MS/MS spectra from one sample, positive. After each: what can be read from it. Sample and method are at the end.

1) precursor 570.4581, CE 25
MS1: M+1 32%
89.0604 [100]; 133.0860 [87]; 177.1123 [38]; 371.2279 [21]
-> Ion C29H64NO9+, likely [M+NH4]+ of C29H60O9; structure open. Retention 20.4 min.
Fragment ions: 177.1123 C8H17O4+ | 133.0860 C6H13O3+ | 89.0604 C4H9O2+
Structure candidates for C29H60O9 [M+NH4]+, most likely first: 0.26 CCCCCCCCCCCC(C)OCCOCCOCCOCCOCCOCCOCCOCCO | 0.14 CCCCCCCCCCCCCOCCOCCOCCOCCOCCOCCOCCOCCO | 0.04 CCCCCCCCCCC(CC)OCCOCCOCCOCCOCCOCCOCCOCCO (in silico) | 0.03 CCCCCCC(CCCCCC)OCCOCCOCCOCCOCCOCCOCCOCCO (in silico) | 0.53 other

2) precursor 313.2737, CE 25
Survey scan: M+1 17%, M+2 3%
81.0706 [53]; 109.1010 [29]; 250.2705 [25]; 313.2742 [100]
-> Ion formula C19H37O3+; adduct and structure open. Retention 20.4 min.
Fragment ions: 313.2742 precursor | 109.1010 C8H13+ | 81.0706 C6H9+
Structure candidates for C19H36O3 [M+H]+, most likely first: 0.07 Methyl-11-Ketostearat, CCCCCCCC(=O)CCCCCCCCCC(=O)OC | 0.04 Methyl 13-oxostearate, CCCCCC(=O)CCCCCCCCCCCC(=O)OC | 0.89 other

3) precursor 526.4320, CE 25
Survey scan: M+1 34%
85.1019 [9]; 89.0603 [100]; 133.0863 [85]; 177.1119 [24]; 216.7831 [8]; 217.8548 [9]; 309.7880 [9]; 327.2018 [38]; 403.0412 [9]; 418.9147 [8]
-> Ion C27H60NO8+, likely [M+NH4]+ of C27H56O8; structure open. Retention 20.4 min.
Fragment ions: 85.1019 C6H13+
Structure candidates for C27H56O8 [M+NH4]+, most likely first: 0.19 CCCCCCCCCCCCCOCCOCCOCCOCCOCCOCCOCCO | 0.10 CCCCCCCCCCCC(C)OCCOCCOCCOCCOCCOCCOCCO (in silico) | 0.71 other

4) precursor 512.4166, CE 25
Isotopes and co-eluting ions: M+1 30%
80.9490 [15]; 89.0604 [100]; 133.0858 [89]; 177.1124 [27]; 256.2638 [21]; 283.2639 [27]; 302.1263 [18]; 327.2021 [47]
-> Ion formula C26H58NO8+; adduct and structure open. Likely class: Organooxygen compounds. Retention 20.4 min.
Fragment ions: 327.2021 C14H31O8+ | 256.2638 C16H34NO+ | 177.1124 C8H17O4+ | 133.0858 C6H13O3+ | 89.0604 C4H9O2+

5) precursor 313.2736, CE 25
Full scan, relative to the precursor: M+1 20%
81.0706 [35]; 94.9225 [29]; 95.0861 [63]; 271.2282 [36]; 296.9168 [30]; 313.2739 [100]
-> Ion formula C19H37O3+; adduct and structure open. Retention 20.6 min.
Fragment ions: 313.2739 precursor | 271.2282 C16H31O3+ (C3H6 lost) | 95.0861 C7H11+ | 81.0706 C6H9+
Structure candidates for C19H38O4 [M+H-H2O]+, most likely first: 0.12 2,4-dihydroxyheptadecyl acetate, CCCCCCCCCCCCCC(O)CC(O)COC(C)=O | 0.88 other

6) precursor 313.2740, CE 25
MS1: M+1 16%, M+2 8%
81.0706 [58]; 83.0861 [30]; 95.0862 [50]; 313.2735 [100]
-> Ion formula C19H37O3+; adduct and structure open. Retention 20.8 min.
Fragment ions: 313.2735 precursor | 95.0862 C7H11+ | 83.0861 C6H11+ | 81.0706 C6H9+

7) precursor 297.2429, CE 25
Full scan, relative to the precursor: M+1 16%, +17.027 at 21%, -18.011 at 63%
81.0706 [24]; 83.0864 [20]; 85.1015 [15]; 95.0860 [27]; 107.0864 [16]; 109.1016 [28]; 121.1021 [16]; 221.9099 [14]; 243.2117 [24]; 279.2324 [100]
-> Ion formula C18H33O3+; adduct and structure open. Retention 21.0 min.
Fragment ions: 279.2324 C18H31O2+ (H2O lost) | 243.2117 C18H27+ (3 H2O lost) | 121.1021 C9H13+ | 109.1016 C8H13+ | 107.0864 C8H11+ | 95.0860 C7H11+ | 85.1015 C6H13+ | 83.0864 C6H11+ | 81.0706 C6H9+

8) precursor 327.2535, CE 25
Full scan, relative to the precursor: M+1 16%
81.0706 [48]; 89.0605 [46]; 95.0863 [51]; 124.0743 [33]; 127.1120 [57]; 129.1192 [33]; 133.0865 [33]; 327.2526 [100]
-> Ion formula C19H35O4+; adduct and structure open. Retention 21.0 min.
Fragment ions: 327.2526 precursor | 127.1120 C8H15O+ | 95.0863 C7H11+ | 81.0706 C6H9+

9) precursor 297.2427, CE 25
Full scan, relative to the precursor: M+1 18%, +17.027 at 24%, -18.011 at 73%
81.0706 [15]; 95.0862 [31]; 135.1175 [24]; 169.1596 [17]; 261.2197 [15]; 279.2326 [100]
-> Ion formula C18H33O3+; adduct and structure open. Retention 21.5 min.
Fragment ions: 279.2326 C18H31O2+ (H2O lost) | 169.1596 C11H21O+ | 135.1175 C10H15+ | 95.0862 C7H11+ | 81.0706 C6H9+

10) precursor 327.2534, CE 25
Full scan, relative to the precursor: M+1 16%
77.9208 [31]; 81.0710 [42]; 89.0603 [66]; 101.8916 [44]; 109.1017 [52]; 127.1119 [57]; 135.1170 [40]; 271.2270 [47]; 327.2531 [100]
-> Ion formula C19H35O4+; adduct and structure open. Retention 21.7 min.
Fragment ions: 327.2531 precursor | 135.1170 C10H15+ | 127.1119 C8H15O+ | 109.1017 C8H13+ | 81.0710 C6H9+

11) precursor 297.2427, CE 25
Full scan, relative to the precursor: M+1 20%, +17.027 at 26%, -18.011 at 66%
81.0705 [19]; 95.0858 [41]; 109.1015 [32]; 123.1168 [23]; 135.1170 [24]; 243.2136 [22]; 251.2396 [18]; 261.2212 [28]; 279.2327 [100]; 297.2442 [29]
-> Ion formula C18H33O3+; adduct and structure open. Retention 21.8 min.
Fragment ions: 297.2442 precursor | 279.2327 C18H31O2+ (H2O lost) | 135.1170 C10H15+ | 123.1168 C9H15+ | 109.1015 C8H13+ | 95.0858 C7H11+ | 81.0705 C6H9+

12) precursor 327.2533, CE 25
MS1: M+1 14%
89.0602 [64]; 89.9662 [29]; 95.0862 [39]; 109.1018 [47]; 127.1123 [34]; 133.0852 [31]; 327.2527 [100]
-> Ion formula C19H35O4+; adduct and structure open. Retention 21.9 min.
Fragment ions: 327.2527 precursor | 127.1123 C8H15O+ | 109.1018 C8H13+ | 95.0862 C7H11+

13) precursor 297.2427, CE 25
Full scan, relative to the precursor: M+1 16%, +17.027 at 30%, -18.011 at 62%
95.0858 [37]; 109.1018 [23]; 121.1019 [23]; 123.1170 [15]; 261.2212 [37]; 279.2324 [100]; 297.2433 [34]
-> Ion formula C18H33O3+; adduct and structure open. Retention 22.0 min.
Fragment ions: 297.2433 precursor | 279.2324 C18H31O2+ (H2O lost) | 123.1170 C9H15+ | 121.1019 C9H13+ | 109.1018 C8H13+ | 95.0858 C7H11+

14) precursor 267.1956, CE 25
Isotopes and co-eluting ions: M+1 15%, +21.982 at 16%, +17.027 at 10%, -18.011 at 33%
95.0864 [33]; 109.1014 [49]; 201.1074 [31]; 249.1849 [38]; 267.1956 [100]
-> Ion formula C16H27O3+; adduct and structure open. Retention 22.1 min.
Fragment ions: 267.1956 precursor | 109.1014 C8H13+ | 95.0864 C7H11+
Structure candidates for C16H26O3 [M+H]+, most likely first: 0.12 CC1CCC2C(C)COC3CC4(C)CCC1C32OO4 | 0.04 CC(CO)C1CCC(C)C2CCC3(C)C=CC12OO3 | 0.04 CC1COC2CC(C)(O)C3CC4C(C)CCC1C24O3 | 0.80 other

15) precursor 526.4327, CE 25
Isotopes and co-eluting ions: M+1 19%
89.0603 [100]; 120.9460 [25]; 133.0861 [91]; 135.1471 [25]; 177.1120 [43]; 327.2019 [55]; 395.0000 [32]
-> Ion C27H60NO8+, likely [M+NH4]+ of C27H56O8; structure open. Retention 22.1 min.
Structure candidates for C27H56O8 [M+NH4]+, most likely first: 0.19 CCCCCCCCCCCCCOCCOCCOCCOCCOCCOCCOCCO | 0.10 CCCCCCCCCCCC(C)OCCOCCOCCOCCOCCOCCOCCO (in silico) | 0.71 other

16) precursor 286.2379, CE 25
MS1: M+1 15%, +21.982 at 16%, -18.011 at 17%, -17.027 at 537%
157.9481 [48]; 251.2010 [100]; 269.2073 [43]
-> Ion formula C16H32NO3+; adduct and structure open. Retention 22.2 min.
Fragment ions: 251.2010 C16H27O2+ (H2O + NH3 lost)
Structure candidates for C16H28O3 [M+NH4]+, most likely first: 0.12 3-oxo-2-pentyl-cyclopentanehexanoic acid, CCCCCC1C(=O)CCC1CCCCCC(=O)O | 0.88 other

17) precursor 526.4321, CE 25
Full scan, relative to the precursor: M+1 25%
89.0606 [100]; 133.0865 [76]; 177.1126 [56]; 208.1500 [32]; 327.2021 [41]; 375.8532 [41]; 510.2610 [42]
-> Ion C27H60NO8+, likely [M+NH4]+ of C27H56O8; structure open. Retention 22.2 min.
Fragment ions: 327.2021 C14H31O8+
Structure candidates for C27H56O8 [M+NH4]+, most likely first: 0.19 CCCCCCCCCCCCCOCCOCCOCCOCCOCCOCCOCCO | 0.10 CCCCCCCCCCCC(C)OCCOCCOCCOCCOCCOCCOCCO (in silico) | 0.71 other

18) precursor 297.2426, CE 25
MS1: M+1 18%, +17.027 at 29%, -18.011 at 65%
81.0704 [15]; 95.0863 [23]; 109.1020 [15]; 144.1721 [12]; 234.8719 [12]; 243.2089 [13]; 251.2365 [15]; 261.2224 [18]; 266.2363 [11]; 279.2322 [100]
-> Ion formula C18H33O3+; adduct and structure open. Retention 22.3 min.
Fragment ions: 279.2322 C18H31O2+ (H2O lost) | 261.2224 C18H29O+ (2 H2O lost) | 109.1020 C8H13+ | 95.0863 C7H11+ | 81.0704 C6H9+

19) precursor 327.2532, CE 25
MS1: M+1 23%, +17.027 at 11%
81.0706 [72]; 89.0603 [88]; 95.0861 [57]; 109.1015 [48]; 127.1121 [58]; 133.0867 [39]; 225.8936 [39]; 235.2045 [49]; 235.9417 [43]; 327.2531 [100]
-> Ion formula C19H35O4+; adduct and structure open. Retention 22.4 min.
Fragment ions: 327.2531 precursor | 127.1121 C8H15O+ | 109.1015 C8H13+ | 95.0861 C7H11+ | 81.0706 C6H9+

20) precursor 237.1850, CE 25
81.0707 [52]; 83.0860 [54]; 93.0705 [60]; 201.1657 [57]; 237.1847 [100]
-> Ion formula C15H25O2+; adduct and structure open. Retention 22.5 min.
Fragment ions: 237.1847 precursor | 201.1657 C15H21+ (2 H2O lost) | 93.0705 C7H9+ | 83.0860 C6H11+ | 81.0707 C6H9+
Structure candidates for C15H24O2 [M+H]+, most likely first: 0.12 Davanone D, C=CC1(C)CCC(C(C)C(=O)CC=C(C)C)O1 | 0.88 other

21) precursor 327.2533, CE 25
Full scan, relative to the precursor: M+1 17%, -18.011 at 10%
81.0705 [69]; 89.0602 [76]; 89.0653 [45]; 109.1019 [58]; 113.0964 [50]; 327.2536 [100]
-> Ion formula probably C19H35O4+. Retention 22.5 min.
Fragment ions: 327.2536 precursor | 113.0964 C7H13O+ | 109.1019 C8H13+ | 81.0705 C6H9+
Structure candidates for C19H34O4 [M+H]+, most likely first: 0.11 Avocadyne Acetate, C#CCCCCCCCCCCCC(O)CC(O)COC(C)=O | 0.06 Avocadyne 2-acetate, C#CCCCCCCCCCCCC(O)CC(CO)OC(C)=O | 0.05 1,2-dihydroxyheptadec-16-yn-4-yl acetate, C#CCCCCCCCCCCCC(CC(O)CO)OC(C)=O | 0.78 other

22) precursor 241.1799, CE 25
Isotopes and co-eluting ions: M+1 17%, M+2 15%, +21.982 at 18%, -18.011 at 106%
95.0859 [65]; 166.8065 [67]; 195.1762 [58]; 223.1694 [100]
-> Ion formula C14H25O3+; adduct and structure open. Retention 22.5 min.
Fragment ions: 223.1694 C14H23O2+ (H2O lost) | 195.1762 C13H23O+ (CH2O2 lost) | 95.0859 C7H11+
Structure candidates for C14H24O3 [M+H]+, most likely first: 0.35 2,2-dicyclohexyl-2-hydroxyacetic acid, O=C(O)C(O)(C1CCCCC1)C1CCCCC1 | 0.65 other

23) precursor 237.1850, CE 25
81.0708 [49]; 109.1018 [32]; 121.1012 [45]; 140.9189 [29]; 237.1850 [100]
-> Ion formula C15H25O2+; adduct and structure open. Retention 22.7 min.
Fragment ions: 237.1850 precursor | 121.1012 C9H13+ | 109.1018 C8H13+ | 81.0708 C6H9+
Structure candidates for C15H24O2 [M+H]+, most likely first: 0.24 CC1=CCCC2(C)C(OC=O)C(C)CCC12C | 0.05 CC1COC2(O)CCC3=CCCC(C)C3(C)C12 | 0.05 CC1(C)CCCC2(C)C1=CCC1C(O)OCC12 | 0.66 other

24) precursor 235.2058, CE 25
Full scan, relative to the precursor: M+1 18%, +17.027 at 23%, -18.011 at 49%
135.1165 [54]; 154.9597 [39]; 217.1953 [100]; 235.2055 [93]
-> Ion formula C16H27O+; adduct and structure open. Retention 22.7 min.
Fragment ions: 235.2055 precursor | 217.1953 C16H25+ (H2O lost) | 135.1165 C10H15+
Structure candidates for C16H26O [M+H]+, most likely first: 0.12 CC1=CCCC(C)(C)C1C=CC(=O)CC(C)C | 0.08 1-(1-adamantyl)cyclohexan-1-ol, OC1(C23CC4CC(CC(C4)C2)C3)CCCCC1 | 0.80 other

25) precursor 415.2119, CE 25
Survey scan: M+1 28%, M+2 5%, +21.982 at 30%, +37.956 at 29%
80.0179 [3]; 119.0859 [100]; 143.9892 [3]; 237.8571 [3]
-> Ion formula C24H31O6+; adduct and structure open. Retention 22.7 min.
Fragment ions: 119.0859 C9H11+
Structure candidates, most likely first: 0.30 Schizandrin, COc1cc2c(c(OC)c1OC)-c1c(cc(OC)c(OC)c1OC)CC(C)(O)C(C)C2 as [M+H-H2O]+ | 0.08 Dimethyldibenzylidene sorbitol, Cc1ccc(C2OC3COC(c4ccc(C)c(C)c4)OC3C(C(O)CO)O2)cc1C as [M+H]+ | 0.06 CCc1ccc(C2OC3COC(c4ccc(CC)cc4)OC3C(C(O)CO)O2)cc1 as [M+H]+ | 0.56 other

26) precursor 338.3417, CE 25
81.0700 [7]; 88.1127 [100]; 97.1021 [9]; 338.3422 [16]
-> Ion formula C22H44NO+; adduct and structure open. Retention 22.8 min.
Fragment ions: 338.3422 precursor | 97.1021 C7H13+ | 88.1127 C5H14N+ | 81.0700 C6H9+
Structure candidates for C22H43NO [M+H]+, most likely first: 0.07 amylamine-C17:1, CCCCCCC=CCCCCCCCCC(=O)NCCCCC | 0.03 N-pentylheptadec-9-enamide, CCCCCCCC=CCCCCCCCC(=O)NCCCCC | 0.90 other

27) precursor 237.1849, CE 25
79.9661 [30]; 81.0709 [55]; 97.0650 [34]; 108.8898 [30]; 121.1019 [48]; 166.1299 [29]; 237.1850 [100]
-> Ion formula C15H25O2+; adduct and structure open. Retention 22.9 min.
Fragment ions: 237.1850 precursor | 121.1019 C9H13+ | 97.0650 C6H9O+ | 81.0709 C6H9+

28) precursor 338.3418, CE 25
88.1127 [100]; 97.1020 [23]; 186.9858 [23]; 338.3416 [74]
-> Ion formula C22H44NO+; adduct and structure open. Retention 22.9 min.
Fragment ions: 338.3416 precursor | 97.1020 C7H13+ | 88.1127 C5H14N+
Structure candidates for C22H43NO [M+H]+, most likely first: 0.27 N-pentylheptadec-9-enamide, CCCCCCCC=CCCCCCCCC(=O)NCCCCC | 0.03 N,N-dipentyldodec-2-enamide, CCCCCCCCCC=CC(=O)N(CCCCC)CCCCC | 0.70 other

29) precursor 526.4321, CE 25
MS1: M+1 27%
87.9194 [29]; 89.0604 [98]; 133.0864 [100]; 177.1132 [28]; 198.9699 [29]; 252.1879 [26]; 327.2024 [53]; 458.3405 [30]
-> Ion C27H60NO8+, likely [M+NH4]+ of C27H56O8; structure open. Retention 22.9 min.
Fragment ions: 327.2024 C14H31O8+ | 252.1879 C19H24+•
Structure candidates for C27H56O8 [M+NH4]+, most likely first: 0.19 CCCCCCCCCCCCCOCCOCCOCCOCCOCCOCCOCCO | 0.10 CCCCCCCCCCCC(C)OCCOCCOCCOCCOCCOCCOCCO (in silico) | 0.71 other

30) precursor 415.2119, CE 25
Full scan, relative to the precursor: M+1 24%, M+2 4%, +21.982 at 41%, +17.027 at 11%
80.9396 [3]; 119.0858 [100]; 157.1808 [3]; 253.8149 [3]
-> Ion formula C24H31O6+; adduct and structure open. Retention 23.0 min.
Fragment ions: 119.0858 C9H11+
Structure candidates, most likely first: 0.30 Schizandrin, COc1cc2c(c(OC)c1OC)-c1c(cc(OC)c(OC)c1OC)CC(C)(O)C(C)C2 as [M+H-H2O]+ | 0.10 Dimethyldibenzylidene sorbitol, Cc1ccc(C2OC3COC(c4ccc(C)c(C)c4)OC3C(C(O)CO)O2)cc1C as [M+H]+ | 0.04 CCc1ccc(C2OC3COC(c4ccc(CC)cc4)OC3C(C(O)CO)O2)cc1 as [M+H]+ | 0.56 other

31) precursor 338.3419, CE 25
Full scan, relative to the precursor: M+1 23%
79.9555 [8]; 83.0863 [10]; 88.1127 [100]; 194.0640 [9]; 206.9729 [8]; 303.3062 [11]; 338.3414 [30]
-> Ion formula C22H44NO+; adduct and structure open. Retention 23.0 min.
Fragment ions: 338.3414 precursor | 303.3062 C22H39+ (H2O + NH3 lost) | 88.1127 C5H14N+ | 83.0863 C6H11+
Structure candidates for C22H43NO [M+H]+, most likely first: 0.11 N-pentylheptadec-9-enamide, CCCCCCCC=CCCCCCCCC(=O)NCCCCC | 0.03 N,N-dipentyldodec-2-enamide, CCCCCCCCCC=CC(=O)N(CCCCC)CCCCC | 0.86 other

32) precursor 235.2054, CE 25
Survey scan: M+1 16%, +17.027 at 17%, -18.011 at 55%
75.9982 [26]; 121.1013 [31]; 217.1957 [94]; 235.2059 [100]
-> Ion formula C16H27O+; adduct and structure open. Retention 23.3 min.
Fragment ions: 235.2059 precursor | 217.1957 C16H25+ (H2O lost) | 121.1013 C9H13+

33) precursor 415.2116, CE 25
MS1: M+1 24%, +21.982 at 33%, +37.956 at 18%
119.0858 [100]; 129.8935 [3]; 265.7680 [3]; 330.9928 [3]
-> Ion formula C24H31O6+; adduct and structure open. Retention 23.3 min.
Fragment ions: 119.0858 C9H11+
Structure candidates, most likely first: 0.30 Schizandrin, COc1cc2c(c(OC)c1OC)-c1c(cc(OC)c(OC)c1OC)CC(C)(O)C(C)C2 as [M+H-H2O]+ | 0.06 Dimethyldibenzylidene sorbitol, Cc1ccc(C2OC3COC(c4ccc(C)c(C)c4)OC3C(C(O)CO)O2)cc1C as [M+H]+ | 0.03 CCc1ccc(C2OC3COC(c4ccc(CC)cc4)OC3C(C(O)CO)O2)cc1 as [M+H]+ | 0.61 other

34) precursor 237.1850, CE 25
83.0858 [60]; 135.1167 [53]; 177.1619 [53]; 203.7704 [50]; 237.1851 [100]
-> Ion formula C15H25O2+; adduct and structure open. Retention 23.4 min.
Fragment ions: 237.1851 precursor | 135.1167 C10H15+ | 83.0858 C6H11+
Structure candidates for C15H24O2 [M+H]+, most likely first: 0.12 [4-(4-methylpent-3-enyl)cyclohex-3-en-1-yl]methyl acetate, CC(=O)OCC1CC=C(CCC=C(C)C)CC1 | 0.09 COC(=O)C1(C)CCC2=C(C1)C(C)(C)CCC2 | 0.05 CC(=O)OCC1CCCC2=C1CCCC2(C)C | 0.74 other

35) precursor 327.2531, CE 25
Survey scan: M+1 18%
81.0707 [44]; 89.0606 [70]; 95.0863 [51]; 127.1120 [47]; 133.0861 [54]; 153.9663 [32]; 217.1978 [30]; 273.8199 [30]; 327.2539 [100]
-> Ion formula C19H35O4+; adduct and structure open. Retention 23.5 min.
Fragment ions: 327.2539 precursor | 127.1120 C8H15O+ | 95.0863 C7H11+ | 81.0707 C6H9+

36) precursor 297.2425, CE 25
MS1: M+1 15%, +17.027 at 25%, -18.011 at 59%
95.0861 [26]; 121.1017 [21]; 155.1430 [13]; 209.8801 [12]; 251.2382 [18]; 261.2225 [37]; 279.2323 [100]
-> Ion formula C18H33O3+; adduct and structure open. Retention 23.7 min.
Fragment ions: 279.2323 C18H31O2+ (H2O lost) | 261.2225 C18H29O+ (2 H2O lost) | 251.2382 C17H31O+ (CH2O2 lost) | 155.1430 C10H19O+ | 121.1017 C9H13+ | 95.0861 C7H11+

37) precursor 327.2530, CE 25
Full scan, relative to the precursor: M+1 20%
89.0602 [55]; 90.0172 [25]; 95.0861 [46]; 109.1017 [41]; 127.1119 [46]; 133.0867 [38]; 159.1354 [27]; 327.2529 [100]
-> Ion formula C19H35O4+; adduct and structure open. Retention 23.8 min.
Fragment ions: 327.2529 precursor | 127.1119 C8H15O+ | 109.1017 C8H13+ | 95.0861 C7H11+

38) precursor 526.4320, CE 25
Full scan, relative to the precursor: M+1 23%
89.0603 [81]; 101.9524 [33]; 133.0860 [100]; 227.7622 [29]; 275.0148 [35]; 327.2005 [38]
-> Ion C27H60NO8+, likely [M+NH4]+ of C27H56O8; structure open. Retention 24.0 min.
Structure candidates for C27H56O8 [M+NH4]+, most likely first: 0.30 CCCCCCCCCCCCCOCCOCCOCCOCCOCCOCCOCCO | 0.07 CC(C)CCCCCCCCCCOCCOCCOCCOCCOCCOCCOCCO | 0.04 CCCCCCCCCCCC(C)OCCOCCOCCOCCOCCOCCOCCO (in silico) | 0.59 other

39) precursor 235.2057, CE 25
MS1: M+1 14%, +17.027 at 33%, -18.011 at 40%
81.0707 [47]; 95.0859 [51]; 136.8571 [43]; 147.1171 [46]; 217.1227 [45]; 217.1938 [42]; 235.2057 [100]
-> Ion formula C16H27O+; adduct and structure open. Retention 24.0 min.
Fragment ions: 235.2057 precursor | 147.1171 C11H15+ (C5H12O lost) | 95.0859 C7H11+ | 81.0707 C6H9+
Structure candidates for C16H26O [M+H]+, most likely first: 0.17 C=C1C2CC(CC2C2CCCC(O)C2)C1(C)C | 0.09 CC1CCC2C(CC=C3CC(O)CCC32C)C1 | 0.05 CCC1(C)C2CC3C(C)CC4(O)CC1CC34C2 | 0.69 other

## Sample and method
Species: Homo sapiens
Instrument: Thermo Q Exactive Orbitrap
Run details: extract: methanol-chloroform lipid extraction; strain: RCC4; material: renal cancer cells; genotype: STBD1 knockdown (shSTBD1); medium: DMEM with 10% fetal bovine serum; method: positive ion mode
Dataset: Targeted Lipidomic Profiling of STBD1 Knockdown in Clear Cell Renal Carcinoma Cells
